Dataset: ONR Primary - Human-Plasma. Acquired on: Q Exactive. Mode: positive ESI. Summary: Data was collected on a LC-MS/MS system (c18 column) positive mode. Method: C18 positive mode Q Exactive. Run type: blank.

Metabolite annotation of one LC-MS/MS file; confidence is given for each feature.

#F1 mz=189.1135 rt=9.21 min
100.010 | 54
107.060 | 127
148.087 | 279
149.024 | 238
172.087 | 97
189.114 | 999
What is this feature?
Ion formula C10H13N4+; adduct and structure open. Confidence 1.00.
Peak formulas, by exact mass: 107.060 C6H7N2+ (C4H6N2 lost) | 148.087 C8H10N3+ (C2H3N lost) | 172.087 C10H10N3+ (NH3 lost) | 189.114 precursor

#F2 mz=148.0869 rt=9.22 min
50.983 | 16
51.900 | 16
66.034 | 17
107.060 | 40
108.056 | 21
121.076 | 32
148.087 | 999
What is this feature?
Ion formula C8H10N3+; adduct and structure open. Confidence 1.00.
Peak formulas, by exact mass: 66.034 C4H4N+ (C4H6N2 lost) | 107.060 C6H7N2+ (C2H3N lost) | 108.056 C5H6N3+ (C3H4 lost) | 121.076 C7H9N2+ (HCN lost) | 148.087 precursor

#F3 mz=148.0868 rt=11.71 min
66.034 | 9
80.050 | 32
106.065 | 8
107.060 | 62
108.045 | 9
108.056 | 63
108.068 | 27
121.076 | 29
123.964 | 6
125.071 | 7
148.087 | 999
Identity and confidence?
Ion formula C8H10N3+; adduct and structure open. May be an in-source fragment. Confidence 1.00.
Peak formulas, by exact mass: 66.034 C4H4N+ (C4H6N2 lost) | 80.050 C5H6N+ (C3H4N2 lost) | 106.065 C7H8N+ (CH2N2 lost) | 107.060 C6H7N2+ (C2H3N lost) | 108.056 C5H6N3+ (C3H4 lost) | 108.068 C6H8N2+• | 121.076 C7H9N2+ (HCN lost) | 148.087 precursor

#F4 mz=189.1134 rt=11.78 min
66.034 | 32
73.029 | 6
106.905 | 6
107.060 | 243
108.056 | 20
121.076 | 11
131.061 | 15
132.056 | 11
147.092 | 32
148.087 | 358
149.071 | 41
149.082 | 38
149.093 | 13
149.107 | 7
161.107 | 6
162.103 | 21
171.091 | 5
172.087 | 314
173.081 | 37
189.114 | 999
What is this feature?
Ion formula C10H13N4+; adduct and structure open. Confidence 1.00.
Peak formulas, by exact mass: 66.034 C4H4N+ | 107.060 C6H7N2+ (C4H6N2 lost) | 108.056 C5H6N3+ (C5H7N lost) | 131.061 C8H7N2+ (C2H6N2 lost) | 147.092 C9H11N2+ (CH2N2 lost) | 148.087 C8H10N3+ (C2H3N lost) | 149.082 C7H9N4+ (C3H4 lost) | 162.103 C9H12N3+ (HCN lost) | 172.087 C10H10N3+ (NH3 lost) | 189.114 precursor

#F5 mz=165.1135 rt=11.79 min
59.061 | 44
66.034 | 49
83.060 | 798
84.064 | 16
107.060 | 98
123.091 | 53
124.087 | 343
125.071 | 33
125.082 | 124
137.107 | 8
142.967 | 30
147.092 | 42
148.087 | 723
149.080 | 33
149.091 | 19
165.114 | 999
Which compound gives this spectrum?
Ion formula C8H13N4+; adduct and structure open. Confidence 1.00.
Peak formulas, by exact mass: 59.061 C2H7N2+ | 66.034 C4H4N+ (C4H9N3 lost) | 83.060 C4H7N2+ (C4H6N2 lost) | 107.060 C6H7N2+ (C2H6N2 lost) | 123.091 C7H11N2+ (CH2N2 lost) | 124.087 C6H10N3+ (C2H3N lost) | 125.082 C5H9N4+ (C3H4 lost) | 148.087 C8H10N3+ (NH3 lost) | 165.114 precursor
